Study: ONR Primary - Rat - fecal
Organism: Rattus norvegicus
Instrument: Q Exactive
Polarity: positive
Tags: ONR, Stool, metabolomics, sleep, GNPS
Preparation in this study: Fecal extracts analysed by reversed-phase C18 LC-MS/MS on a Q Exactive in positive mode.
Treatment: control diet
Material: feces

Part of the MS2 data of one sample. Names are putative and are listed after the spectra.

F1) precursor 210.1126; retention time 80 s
> pic 76.053 / 4
> pic 83.049 / 5 (C5H7O+)
> pic 96.045 / 28 (C5H6NO+)
> pic 96.114 / 4
> pic 101.060 / 6 (C5H9O2+)
> pic 110.060 / 9 (C6H8NO+)
> pic 115.980 / 4
> pic 164.107 / 22 (C10H14NO+ loss of CH2O2)
> pic 192.102 / 37 (C11H14NO2+ loss of H2O)
> pic 192.117 / 5
> pic 210.112 / 100 (precursor)
F2) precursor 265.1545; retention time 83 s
> pic 80.926 / 1
> pic 120.081 / 16 (C8H10N+)
> pic 165.102 / 3 (C9H13N2O+)
> pic 247.144 / 10 (C14H19N2O2+ loss of H2O)
> pic 253.993 / 2
> pic 265.155 / 100 (precursor)
F3) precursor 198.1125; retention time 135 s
> pic 55.055 / 5 (C4H7+)
> pic 70.065 / 2 (C4H8N+)
> pic 74.097 / 11 (C4H12N+)
> pic 83.049 / 3 (C5H7O+)
> pic 98.060 / 25 (C5H8NO+)
> pic 100.076 / 3 (C5H10NO+ loss of C5H6O2)
> pic 101.060 / 10 (C5H9O2+ loss of C5H7NO)
> pic 110.060 / 9 (C6H8NO+ loss of C4H8O2)
> pic 113.964 / 3
> pic 115.964 / 9
> pic 134.096 / 10 (C9H12N+ loss of CH2O2 + H2O)
> pic 136.076 / 5 (C8H10NO+ loss of C2H6O2)
> pic 152.107 / 51 (C9H14NO+ loss of CH2O2)
> pic 170.118 / 2 (C9H16NO2+ loss of CO)
> pic 180.102 / 18 (C10H14NO2+ loss of H2O)
> pic 198.112 / 100 (precursor)
F4) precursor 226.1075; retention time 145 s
> pic 55.055 / 14 (C4H7+)
> pic 70.066 / 7 (C4H8N+)
> pic 83.049 / 13 (C5H7O+)
> pic 84.081 / 6 (C5H10N+)
> pic 101.060 / 25 (C5H9O2+)
> pic 111.945 / 3
> pic 126.055 / 75 (C6H8NO2+)
> pic 133.855 / 3
> pic 161.059 / 7 (C10H9O2+ loss of CH7NO2)
> pic 166.087 / 4 (C9H12NO2+ loss of C2H4O2)
> pic 180.103 / 4 (C10H14NO2+ loss of CH2O2)
> pic 226.108 / 100 (precursor)
F5) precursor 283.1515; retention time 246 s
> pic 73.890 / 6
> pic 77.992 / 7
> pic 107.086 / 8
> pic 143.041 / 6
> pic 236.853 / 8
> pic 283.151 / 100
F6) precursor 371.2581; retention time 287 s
> pic 81.070 / 12 (C6H9+)
> pic 93.070 / 9 (C7H9+)
> pic 95.086 / 16 (C7H11+)
> pic 105.070 / 10 (C8H9+)
> pic 107.086 / 13 (C8H11+)
> pic 119.086 / 11 (C9H11+)
> pic 121.101 / 11 (C9H13+)
> pic 123.081 / 7 (C8H11O+)
> pic 131.086 / 8 (C10H11+)
> pic 133.101 / 11 (C10H13+)
> pic 135.117 / 13 (C10H15+)
> pic 137.096 / 8 (C9H13O+)
> pic 145.102 / 16 (C11H13+)
> pic 147.117 / 19 (C11H15+)
> pic 157.102 / 17 (C12H13+)
> pic 159.117 / 22 (C12H15+)
> pic 161.133 / 8 (C12H17+)
> pic 163.112 / 8 (C11H15O+)
> pic 171.117 / 10 (C13H15+)
> pic 173.133 / 10 (C13H17+)
> pic 175.112 / 16 (C12H15O+)
> pic 177.128 / 14 (C12H17O+)
> pic 183.117 / 7 (C14H15+)
> pic 185.132 / 7 (C14H17+)
> pic 197.133 / 11 (C15H17+)
> pic 199.149 / 7 (C15H19+)
> pic 211.148 / 8 (C16H19+)
> pic 215.144 / 8 (C15H19O+)
> pic 229.159 / 9 (C16H21O+)
> pic 307.241 / 7
> pic 317.228 / 10 (C24H29+ loss of 3 H2O)
> pic 335.237 / 44 (C24H31O+ loss of 2 H2O)
> pic 336.242 / 7
> pic 353.248 / 100 (C24H33O2+ loss of H2O)
> pic 354.253 / 14
> pic 371.259 / 90 (precursor)
F7) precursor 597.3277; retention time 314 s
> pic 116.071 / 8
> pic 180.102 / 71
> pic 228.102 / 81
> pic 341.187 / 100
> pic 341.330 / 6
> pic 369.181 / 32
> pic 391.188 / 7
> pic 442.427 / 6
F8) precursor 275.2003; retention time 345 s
> pic 67.055 / 7 (C5H7+)
> pic 79.055 / 3 (C6H7+)
> pic 81.070 / 18 (C6H9+)
> pic 91.055 / 8 (C7H7+)
> pic 93.070 / 13 (C7H9+)
> pic 95.086 / 19 (C7H11+)
> pic 99.044 / 3 (C5H7O2+)
> pic 101.060 / 4 (C5H9O2+)
> pic 105.070 / 12 (C8H9+)
> pic 107.086 / 20 (C8H11+)
> pic 109.101 / 11 (C8H13+)
> pic 119.086 / 13 (C9H11+)
> pic 121.101 / 14 (C9H13+)
> pic 127.075 / 4 (C7H11O2+)
> pic 131.086 / 3 (C10H11+)
> pic 133.101 / 23 (C10H13+)
> pic 135.081 / 8 (C9H11O+)
> pic 135.117 / 12 (C10H15+)
> pic 145.101 / 9 (C11H13+)
> pic 147.117 / 27 (C11H15+)
> pic 149.097 / 4 (C10H13O+)
> pic 149.132 / 3 (C11H17+)
> pic 153.091 / 5 (C9H13O2+)
> pic 159.117 / 9 (C12H15+)
> pic 161.132 / 25 (C12H17+)
> pic 167.107 / 4 (C10H15O2+)
> pic 175.111 / 3 (C12H15O+)
> pic 175.149 / 4 (C13H19+)
> pic 179.107 / 4 (C11H15O2+ loss of C7H12)
> pic 193.123 / 8 (C12H17O2+ loss of C6H10)
> pic 215.144 / 3 (C15H19O+ loss of C3H8O)
> pic 215.180 / 18 (C16H23+ loss of C2H4O2)
> pic 219.138 / 4 (C14H19O2+ loss of C4H8)
> pic 239.180 / 15 (C18H23+ loss of 2 H2O)
> pic 257.190 / 17 (C18H25O+ loss of H2O)
> pic 275.201 / 100 (precursor)

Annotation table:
F1 (210.1126): C11H16NO3+; most likely C11H15NO3 as [M+H]+. No structure assigned.
Candidates for C11H15NO3 [M+H]+, with the chance of each: 5-(4-hydroxyanilino)pentanoic acid, O=C(O)CCCCNc1ccc(O)cc1 (in silico), p=0.07 | 2-(4-hydroxyanilino)-3-methylbutanoic acid, CC(C)C(Nc1ccc(O)cc1)C(=O)O, p=0.04 | none of these, p=0.89
F2 (265.1545): Ion formula C14H21N2O3+; adduct and structure open.
Candidates for C14H20N2O3 [M+H]+, with the chance of each: CC(C)(C)OC(=O)NC(Cc1ccccc1)C(N)=O, p=0.18 | none of these, p=0.82
F3 (198.1125): Ion formula C10H16NO3+; adduct and structure open.
F4 (226.1075): C11H16NO4+; most likely C11H15NO4 as [M+H]+. No structure assigned. Confidence 0.92.
Candidates for C11H15NO4 [M+H]+, with the chance of each: 5-(3-hydroxy-2-methyl-4-oxo-1-pyridinyl)pentanoic acid, Cc1c(O)c(=O)ccn1CCCCC(=O)O, p=0.16 | Cc1cc(O)cc(=O)n1CCCCC(=O)O (in silico), p=0.06 | none of these, p=0.78
F5 (283.1515): Unassigned.
F6 (371.2581): Ion formula C24H35O3+; adduct and structure open. Likely class: Steroids and steroid derivatives. Possibly formed in the source.
F7 (597.3277): Not annotated.
F8 (275.2003): Ion formula C18H27O2+; adduct and structure open. Likely class: Fatty Acyls. Confidence 1.00.
